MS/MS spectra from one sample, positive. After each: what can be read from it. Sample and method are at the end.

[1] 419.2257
155.083: 5 [C7H11N2O2+]
263.140: 100 [C14H19N2O3+]
303.138: 5
320.160: 31 [C16H22N3O4+ (loss of C5H9NO)]
419.231: 35 [C21H31N4O5+ precursor]
Likely formula C21H30N4O5 ([M+H]+, ion C21H31N4O5+). Likely class: Polypeptides. Estimated probability 0.95. Elutes at 750 s.
Structure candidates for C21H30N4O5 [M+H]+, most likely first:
- CC(C)C(N)C(=O)NCC(=O)N1CCCC1C(=O)NC(Cc1ccccc1)C(=O)O (in silico) 0.22
- something else 0.78

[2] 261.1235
86.061: 3 [C4H8NO+]
120.081: 10 [C8H10N+]
170.097: 1 [C12H12N+ (loss of C2H5NO3)]
187.124: 6 [C12H15N2+ (loss of C2H2O3)]
215.119: 18 [C13H15N2O+ (loss of CH2O2)]
233.129: 9 [C13H17N2O2+ (loss of CO)]
243.113: 3 [C14H15N2O2+ (loss of H2O)]
261.124: 100 [C14H17N2O3+ precursor]
Composition C14H17N2O3+; not identified further. Likely class: Carboxylic acids and derivatives. Estimated probability 1.00. Elutes at 707 s.

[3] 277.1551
86.098: 2 [C5H12N+]
107.050: 2 [C7H7O+]
136.076: 23 [C8H10NO+]
171.112: 7 [C8H15N2O2+]
204.139: 3
219.114: 2
232.133: 4 [C14H18NO2+ (loss of CH3NO)]
249.159: 19 [C14H21N2O2+ (loss of CO)]
277.155: 100 [C15H21N2O3+ precursor]
[M+H]+, C15H20N2O3, CC(C)CC1NC(=O)C(Cc2ccc(O)cc2)NC1=O, Cyclo(Tyr-Leu) [level 2] A positional isomer or stereoisomer could give the same spectrum. Class: Carboxylic acids and derivatives. Elutes at 715 s.

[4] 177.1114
61.031: 27
89.061: 100 [C4H9O2+ (loss of C4H8O2)]
Composition C8H17O4+; not identified further. Estimated probability 1.00. Elutes at 42 s.

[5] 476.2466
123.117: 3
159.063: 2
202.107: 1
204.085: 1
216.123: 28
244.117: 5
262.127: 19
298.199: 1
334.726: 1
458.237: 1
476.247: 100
Not annotated. Elutes at 734 s.

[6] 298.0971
136.062: 100 [C5H6N5+ protonated adenine]
282.049: 15
298.095: 56 [C11H16N5O3S+ precursor]
Best structure, with high confidence: 5'-methylthioadenosine, CSCC1OC(n2cnc3c(N)ncnc32)C(O)C1O (C11H15N5O3S, [M+H]+). Likely class: 5'-deoxyribonucleosides. Estimated probability 0.94. Elutes at 605 s.
Structure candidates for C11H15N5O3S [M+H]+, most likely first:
- 5'-methylthioadenosine, CSCC1OC(n2cnc3c(N)ncnc32)C(O)C1O 0.94
- something else 0.06

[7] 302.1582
69.037: 10
102.090: 5
105.069: 4 [C8H9+]
111.043: 4
121.066: 25 [C8H9O+]
123.118: 6 [C9H15+]
129.053: 28 [C6H9O3+]
147.066: 42 [C6H11O4+]
165.075: 100 [C6H13O5+]
202.112: 14
260.120: 5
261.008: 10
284.074: 6
284.087: 8
284.114: 5
284.154: 5
285.133: 44 [C14H21O6+ (loss of NH3)]
285.151: 14
302.162: 11 [C14H24NO6+ precursor]
Composition C14H24NO6+; not identified further. Estimated probability 0.98. Elutes at 756 s.

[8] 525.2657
136.075: 13 [C8H10NO+]
190.123: 5 [C12H16NO+]
235.142: 14 [C8H19N4O4+]
235.154: 4
244.130: 8 [C10H18N3O4+]
244.144: 4 [C14H18N3O+]
263.138: 100 [C14H19N2O3+]
Composition C28H37N4O6+; not identified further. Likely class: Carboxylic acids and derivatives. Estimated probability 1.00. Elutes at 696 s.

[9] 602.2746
171.077: 5 [C7H11N2O3+]
242.116: 14
357.142: 12
384.225: 6
412.218: 7
432.172: 100
602.277: 6 [C24H40N7O11+ precursor]
Likely formula C24H39N7O11 ([M+H]+, ion C24H40N7O11+). Estimated probability 0.94. Elutes at 604 s.

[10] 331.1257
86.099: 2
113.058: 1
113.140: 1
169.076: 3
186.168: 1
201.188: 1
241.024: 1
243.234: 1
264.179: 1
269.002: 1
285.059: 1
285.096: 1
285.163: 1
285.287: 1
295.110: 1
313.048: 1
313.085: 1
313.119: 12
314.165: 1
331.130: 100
Unknown. Elutes at 667 s.

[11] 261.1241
86.062: 6 [C4H8NO+]
120.081: 18 [C8H10N+]
131.050: 1 [C9H7O+]
170.069: 5
215.120: 1 [C13H15N2O+ (loss of CH2O2)]
216.103: 1 [C13H14NO2+ (loss of CH3NO)]
233.129: 15 [C13H17N2O2+ (loss of CO)]
261.123: 100 [C14H17N2O3+ precursor]
Composition C14H17N2O3+; not identified further. Likely class: Carboxylic acids and derivatives. Estimated probability 1.00. Elutes at 728 s.

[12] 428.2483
72.082: 37 [C4H10N+]
116.069: 40
129.102: 25 [C6H13N2O+]
157.091: 43
173.093: 100 [C7H13N2O3+]
211.144: 27 [C11H19N2O2+]
214.117: 46
238.153: 13
256.164: 50
272.140: 8
272.157: 46 [C7H22N5O6+]
272.168: 51
285.181: 6 [C14H25N2O4+]
285.194: 35
288.134: 6
313.180: 62
313.204: 17
325.189: 14 [C15H25N4O4+]
Likely formula C19H33N5O6 ([M+H]+, ion C19H34N5O6+). Likely class: Polypeptides. Estimated probability 0.96. Elutes at 653 s.
Structure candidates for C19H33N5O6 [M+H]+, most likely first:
- CC(C)C(N)C(=O)NCC(=O)NC(C(=O)NCC(=O)N1CCCC1C(=O)O)C(C)C (in silico) 0.10
- something else 0.90

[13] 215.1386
71.051: 4
89.061: 3 [C4H9O2+]
109.101: 9 [C8H13+]
127.075: 4 [C7H11O2+ (loss of C3H8N2O)]
127.111: 66 [C8H15O+ (loss of C2H4N2O2)]
129.003: 9
141.062: 4
141.100: 5
157.035: 38
157.122: 3 [C9H17O2+ (loss of CH2N2O)]
169.001: 7
169.060: 7
169.096: 8 [C8H13N2O2+ (loss of C2H6O)]
169.131: 15
174.018: 4
175.041: 5
187.146: 6 [C9H19N2O2+ (loss of CO)]
197.030: 13
197.073: 6
197.128: 28 [C10H17N2O2+ (loss of H2O)]
215.140: 100 [C10H19N2O3+ precursor]
Likely formula C10H18N2O3 ([M+H]+, ion C10H19N2O3+). Estimated probability 0.94. Elutes at 581 s.

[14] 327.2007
89.061: 30 [C4H9O2+]
133.086: 59 [C6H13O3+]
177.112: 27 [C8H17O4+]
221.139: 5 [C10H21O5+]
239.148: 6 [C10H23O6+ (loss of C4H8O2)]
281.056: 7
283.176: 9 [C12H27O7+ (loss of C2H4O)]
327.201: 100 [C14H31O8+ precursor]
Composition C14H31O8+; not identified further. Likely class: Organooxygen compounds. Estimated probability 1.00. Elutes at 686 s.

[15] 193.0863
105.070: 5 [C8H9+ (loss of C3H4O3)]
133.067: 26 [C9H9O+ (loss of C2H4O2)]
161.059: 100 [C10H9O2+ (loss of CH4O)]
164.110: 5
193.084: 90 [C11H13O3+ precursor]
Composition C11H13O3+; not identified further. Likely class: Phenols. Estimated probability 1.00. Elutes at 759 s.

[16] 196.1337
113.945: 1
122.060: 18 [C7H8NO+ (loss of C4H10O)]
125.965: 1
136.076: 1 [C8H10NO+ (loss of C3H8O)]
140.071: 1 [C7H10NO2+ (loss of C4H8)]
154.967: 2
178.051: 2
178.077: 3
178.122: 29 [C11H16NO+ (loss of H2O)]
178.166: 2
196.134: 100 [C11H18NO2+ precursor]
Composition C11H18NO2+; not identified further. Estimated probability 0.99. Elutes at 754 s.

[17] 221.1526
57.073: 4
107.086: 2 [C8H11+]
109.104: 3
111.080: 5 [C7H11O+]
121.065: 5 [C8H9O+]
133.100: 7
135.117: 4 [C10H15+ (loss of C4H6O2)]
137.097: 6 [C9H13O+ (loss of C5H8O)]
153.092: 7 [C9H13O2+ (loss of C5H8)]
157.085: 12
161.094: 7
165.092: 20 [C10H13O2+ (loss of C4H8)]
175.091: 1
175.149: 17 [C13H19+ (loss of CH2O2)]
193.159: 33 [C13H21O+ (loss of CO)]
203.034: 2
203.073: 1
203.102: 3
203.143: 9 [C14H19O+ (loss of H2O)]
203.178: 4
206.160: 9
221.153: 100 [C14H21O2+ precursor]
Likely formula C14H20O2 ([M+H]+, ion C14H21O2+). Estimated probability 0.94. Elutes at 737 s.
Structure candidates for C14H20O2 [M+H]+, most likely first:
- 2,6-Di-tert-butyl-1,4-benzoquinone, CC(C)(C)C1=CC(=O)C=C(C(C)(C)C)C1=O 0.16
- 3,5-Di-tert-butyl-o-benzoquinone, CC(C)(C)C1=CC(=O)C(=O)C(C(C)(C)C)=C1 0.11
- CC(C)(C)C1=CC(=O)C(C(C)(C)C)=CC1=O 0.05
- something else 0.68

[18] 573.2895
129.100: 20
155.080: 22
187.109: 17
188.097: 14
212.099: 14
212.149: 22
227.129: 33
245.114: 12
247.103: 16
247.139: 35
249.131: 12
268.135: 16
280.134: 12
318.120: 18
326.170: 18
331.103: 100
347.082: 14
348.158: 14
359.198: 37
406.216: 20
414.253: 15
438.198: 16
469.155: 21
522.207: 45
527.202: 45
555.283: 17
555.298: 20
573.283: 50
No annotation. Elutes at 665 s.

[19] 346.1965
86.097: 29 [C5H12N+]
102.091: 10 [C5H12NO+]
118.086: 6 [C5H12NO2+]
173.098: 8 [C12H13O+]
183.116: 17 [C14H15+]
187.113: 13 [C13H15O+]
201.123: 41 [C9H17N2O3+]
215.104: 21 [C9H15N2O4+]
216.987: 7
229.119: 100 [C10H17N2O4+]
233.112: 80 [C9H17N2O5+]
246.140: 7
259.014: 13
259.035: 7
270.074: 6
300.003: 5
301.187: 5
305.023: 5
328.171: 5
328.198: 5
Likely formula C15H27N3O6 ([M+H]+, ion C15H28N3O6+). Estimated probability 0.92. Elutes at 647 s.
Structure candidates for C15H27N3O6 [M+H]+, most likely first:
- Leu-Asp-Val, CC(C)CC(N)C(=O)NC(CC(=O)O)C(=O)NC(C(=O)O)C(C)C 0.21
- Ile-Asp-Val, CCC(C)C(N)C(=O)NC(CC(=O)O)C(=O)NC(C(=O)O)C(C)C 0.04
- something else 0.75

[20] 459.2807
89.061: 56 [C4H9O2+]
131.072: 5 [C6H11O3+]
133.085: 100 [C6H13O3+]
177.112: 51 [C8H17O4+]
211.146: 7
216.126: 7
221.140: 13 [C10H21O5+]
265.164: 7 [C12H25O6+]
371.232: 5
415.250: 7
441.167: 8
459.278: 71 [C20H43O11+ precursor]
Formula C20H42O11, ion [M+H]+. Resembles decaethylene glycol (C(O)COCCOCCOCCOCCOCCOCCOCCOCCOCCO) but not peak for peak; possibly an isomer. Class: Organooxygen compounds. Elutes at 747 s.

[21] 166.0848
120.081: 74 [C8H10N+ phenylalanine immonium]
121.064: 15 [C8H9O+ (loss of CH3NO)]
137.054: 3
149.060: 5 [C9H9O2+ (loss of NH3)]
166.086: 100 [C9H12NO2+ precursor]
Best structure, with high confidence: Phenylalanine, NC(Cc1ccccc1)C(=O)O (C9H11NO2, [M+H]+). Likely class: Carboxylic acids and derivatives. Estimated probability 0.91. Elutes at 41 s.
Structure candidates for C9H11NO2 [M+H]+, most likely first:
- Phenylalanine, NC(Cc1ccccc1)C(=O)O 0.91
- something else 0.09

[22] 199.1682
69.073: 27
111.046: 13
111.117: 100 [C8H15+ (loss of C4H8O2)]
153.127: 5 [C10H17O+ (loss of C2H6O)]
199.170: 50 [C12H23O2+ precursor]
Composition C12H23O2+; not identified further. Estimated probability 0.92. Elutes at 669 s.

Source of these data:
Acquired on: TripleTOF 5600
Preparation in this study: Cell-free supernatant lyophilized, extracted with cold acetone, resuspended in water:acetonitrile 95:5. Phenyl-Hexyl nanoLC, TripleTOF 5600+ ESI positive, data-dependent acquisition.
Run type: medium control
Treatment: 5.13 M NaCl
Material: culture medium
Method: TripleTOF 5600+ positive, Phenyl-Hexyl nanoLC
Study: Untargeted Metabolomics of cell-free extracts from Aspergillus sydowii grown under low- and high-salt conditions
Keywords: untargeted metabolomics, exometabolome, aspergillus
